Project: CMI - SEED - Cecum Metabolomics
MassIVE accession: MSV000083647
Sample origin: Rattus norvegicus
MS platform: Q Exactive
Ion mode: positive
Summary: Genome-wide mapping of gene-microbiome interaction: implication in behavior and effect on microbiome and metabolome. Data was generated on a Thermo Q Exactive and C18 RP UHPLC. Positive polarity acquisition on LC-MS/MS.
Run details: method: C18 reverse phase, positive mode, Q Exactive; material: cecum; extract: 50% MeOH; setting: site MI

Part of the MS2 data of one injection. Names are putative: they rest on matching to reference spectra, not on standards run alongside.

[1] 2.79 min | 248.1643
248.163=999 C15H22NO2+ precursor
202.924=53
192.167=67
148.112=713 C10H14N+
101.059=124 C5H9O2+
91.055=49 C7H7+
55.055=51 C4H7+
50.976=42
Annotation?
The ion is C15H22NO2+. Confidence 1.00.

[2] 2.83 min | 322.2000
322.200=999 C18H28NO4+ precursor
223.146=70
222.149=252 C13H20NO2+
204.138=275 C13H18NO+
101.059=86 C5H9O2+
96.044=73 C5H6NO+
83.049=55 C5H7O+
55.055=69 C4H7+
What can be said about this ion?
The ion is C18H28NO4+. Confidence 1.00.

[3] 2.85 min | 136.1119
136.112=999 C9H14N+ precursor
133.078=6
121.088=58 C8H11N+•
119.049=6
109.065=6
107.085=19 C8H11+
103.909=6
95.085=5 C7H11+
93.070=11 C7H9+
91.054=30 C7H7+
81.069=9 C6H9+
79.054=8 C6H7+
67.054=5 C5H7+
Best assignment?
The ion is C9H14N+. Confidence 1.00.

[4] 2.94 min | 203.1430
203.143=331 C14H19O+ precursor
185.132=68 C14H17+
160.120=63
159.117=999 C12H15+
133.064=33
119.085=514 C9H11+
What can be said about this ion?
The ion is C14H19O+. May be an in-source fragment. Confidence 0.99.

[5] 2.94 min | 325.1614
325.161=226 C15H26NaO6+ precursor
308.092=34
307.151=254 C15H24NaO5+
264.164=67
263.161=999 C14H24NaO3+
Which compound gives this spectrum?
Ion C15H26NaO6+, likely [M+Na]+ of C15H26O6; structure open. Confidence 0.99.

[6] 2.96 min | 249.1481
249.147=989 C15H21O3+ precursor
231.137=954 C15H19O2+
221.154=204 C14H21O2+
203.143=675 C14H19O+
203.059=75
191.107=90 C12H15O2+
189.127=999 C13H17O+
187.148=106 C14H19+
185.133=405 C14H17+
175.148=74 C13H19+
171.116=75 C13H15+
163.112=273 C11H15O+
161.132=278 C12H17+
145.101=303 C11H13+
143.086=67 C11H11+
131.085=94 C10H11+
119.085=214 C9H11+
113.097=92 C7H13O+
107.086=235 C8H11+
105.070=230 C8H9+
95.086=68 C7H11+
81.070=72 C6H9+
Which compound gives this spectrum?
The ion is C15H21O3+. Likely class: Prenol lipids. Confidence 1.00.

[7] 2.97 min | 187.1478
187.148=999 C14H19+ precursor
152.030=28
146.104=30
145.101=875 C11H13+
131.085=569 C10H11+
119.085=36 C9H11+
105.070=68 C8H9+
88.021=120
57.070=112 C4H9+
What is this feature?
The ion is C14H19+. Confidence 1.00.

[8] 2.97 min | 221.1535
221.153=277 C14H21O2+ precursor
203.143=124 C14H19O+
175.148=261 C13H19+
161.132=999 C12H17+
159.117=95 C12H15+
147.116=70 C11H15+
146.105=51
133.101=220 C10H13+
121.101=225 C9H13+
119.085=404 C9H11+
118.043=52
107.085=118 C8H11+
105.070=101 C8H9+
97.065=59 C6H9O+
95.085=88 C7H11+
93.070=81 C7H9+
91.054=46 C7H7+
What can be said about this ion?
The ion is C14H21O2+. Confidence 1.00.

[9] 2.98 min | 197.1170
197.117=567 C11H17O3+ precursor
179.106=136 C11H15O2+
174.984=109
151.111=67 C10H15O+
137.095=613 C9H13O+
135.117=71 C10H15+
133.101=57 C10H13+
131.974=337
115.964=106
114.964=93
113.963=532
113.059=999 C6H9O2+
109.101=219 C8H13+
109.064=94 C7H9O+
93.070=62 C7H9+
91.054=418 C7H7+
84.080=67
83.049=368 C5H7O+
72.937=216
71.049=235 C4H7O+
69.070=57 C5H9+
69.034=190 C4H5O+
Best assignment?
The ion is C11H17O3+. Confidence 0.99.

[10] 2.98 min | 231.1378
231.137=999 C15H19O2+ precursor
203.143=88 C14H19O+
189.127=927 C13H17O+
185.132=315 C14H17+
171.117=62 C13H15+
170.081=129
161.133=82 C12H17+
152.070=422
91.054=62 C7H7+
84.960=86
52.999=51
What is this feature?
The ion is C15H19O2+. Confidence 1.00.

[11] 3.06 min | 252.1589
252.159=999 C14H22NO3+ precursor
234.148=479 C14H20NO2+
206.153=557 C13H20NO+
149.082=25
138.112=28
136.123=31
What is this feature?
Ion C14H22NO3+, likely [M+H]+ of C14H21NO3; structure open. Confidence 0.93.
Ranked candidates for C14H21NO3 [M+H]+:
  CC(C)CC(NCCc1ccc(O)cc1)C(=O)O, p=0.10
  8-(5-hydroxy-6-methyl-2-pyridinyl)octanoic acid, Cc1nc(CCCCCCCC(=O)O)ccc1O, p=0.06
  2-[(2-hydroxy-2-phenylethyl)amino]-4-methylpentanoic acid, CC(C)CC(NCC(O)c1ccccc1)C(=O)O, p=0.05
  other, p=0.79

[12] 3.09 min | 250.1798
250.179=999 C15H24NO2+ precursor
150.127=503 C10H16N+
107.049=97 C7H7O+
101.059=107 C5H9O2+
55.054=45 C4H7+
Which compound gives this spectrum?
The ion is C15H24NO2+. Confidence 0.99.

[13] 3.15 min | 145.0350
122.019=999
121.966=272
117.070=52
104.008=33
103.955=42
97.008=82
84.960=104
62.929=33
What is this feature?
No confident match or formula.

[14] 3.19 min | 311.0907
311.090=937 C18H15O5+ precursor
265.085=180 C17H13O3+
249.090=64 C17H13O2+
248.079=60
247.075=999 C17H11O2+
237.090=62 C16H13O2+
219.080=51 C16H11O+
211.075=90 C14H11O2+
210.067=62
107.049=70 C7H7O+
Which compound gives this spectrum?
Ion C18H15O5+, likely [M+H]+ of C18H14O5; structure open. Confidence 0.97.

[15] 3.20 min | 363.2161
363.216=999 C21H31O5+ precursor
345.206=115 C21H29O4+
328.352=56
327.196=67 C21H27O3+
288.208=350 C19H28O2+•
287.200=66 C19H27O2+
269.187=64
252.188=82
251.179=108 C19H23+
147.117=64 C11H15+
105.069=68 C8H9+
70.993=42
Which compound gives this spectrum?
Ion C21H31O5+, likely [M+H]+ of C21H30O5; structure open. Confidence 0.84.
Ranked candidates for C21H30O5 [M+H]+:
  17,21-dihydroxy-5beta-pregnane-3,11,20-trione, CC12CCC(=O)CC1CCC1C2C(=O)CC2(C)C1CCC2(O)C(=O)CO, p=0.37
  CC12CCC3C(CCC4=CC(=O)CC(O)C43C)C1CCC2C(=O)C(O)O, p=0.06
  other, p=0.57

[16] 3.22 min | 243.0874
243.087=999 C12H11N4O2+ precursor
218.091=6
216.076=184 C11H10N3O2+
200.081=45 C11H10N3O+
198.065=22 C11H8N3O+
190.097=9
172.087=186 C10H10N3+
What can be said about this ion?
Level 2: lumichrome | C12H10N4O2 | [M+H]+ | Cc1cc2nc3nc(O)nc(O)c3nc2cc1C

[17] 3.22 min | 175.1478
175.148=999 C13H19+ precursor
151.937=28
147.117=95 C11H15+
143.033=26
134.105=36
133.101=583 C10H13+
130.065=27
125.002=32
119.085=309 C9H11+
107.086=20
105.070=107 C8H9+
95.086=55 C7H11+
91.055=29 C7H7+
81.070=47 C6H9+
78.032=22
76.049=21
70.065=23
69.070=31 C5H9+
What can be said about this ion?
The ion is C13H19+. Confidence 1.00.
Ranked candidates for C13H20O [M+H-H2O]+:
  2,5,5-trimethyl-1,3,6,7-tetrahydronaphthalen-2-ol, CC1(O)CC=C2C(=CCCC2(C)C)C1, p=0.12
  CC1=CC2=CC(O)CC(C)(C)C2CC1 (in silico), p=0.03
  other, p=0.85

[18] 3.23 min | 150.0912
150.091=999 C9H12NO+ precursor
132.081=17 C9H10N+
122.097=120 C8H12N+
122.019=33
121.101=20
107.085=24 C8H11+
106.065=360 C7H8N+
94.888=15
93.070=22 C7H9+
80.049=92 C5H6N+
Which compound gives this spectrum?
The ion is C9H12NO+. Confidence 1.00.

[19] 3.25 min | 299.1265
299.126=133 C18H19O4+ precursor
282.121=70
281.117=928 C18H17O3+
264.111=46
263.106=862 C18H15O2+
257.082=48
253.085=53
245.093=54
239.106=159 C16H15O2+
235.112=66 C17H15O+
225.092=54
221.096=40
187.075=375 C12H11O2+
179.070=49 C10H11O3+
169.065=48
161.059=212 C10H9O2+
159.080=58 C11H11O+
145.064=228 C10H9O+
133.064=465 C9H9O+
108.053=38
107.049=999 C7H7O+ (piece *Cc1cccc(O)c1)
Annotation?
Neutral formula C18H18O4 ([M+H]+); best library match Enterolactone, SMILES O=C1OCC(Cc2cccc(O)c2)C1Cc1cccc(O)c1.

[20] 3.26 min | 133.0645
133.065=999 C9H9O+ precursor
105.070=393 C8H9+
91.054=45 C7H7+
90.947=12
86.096=50
72.937=39
Best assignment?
Level 4: C9H9O+. Possibly an in-source product of 19.
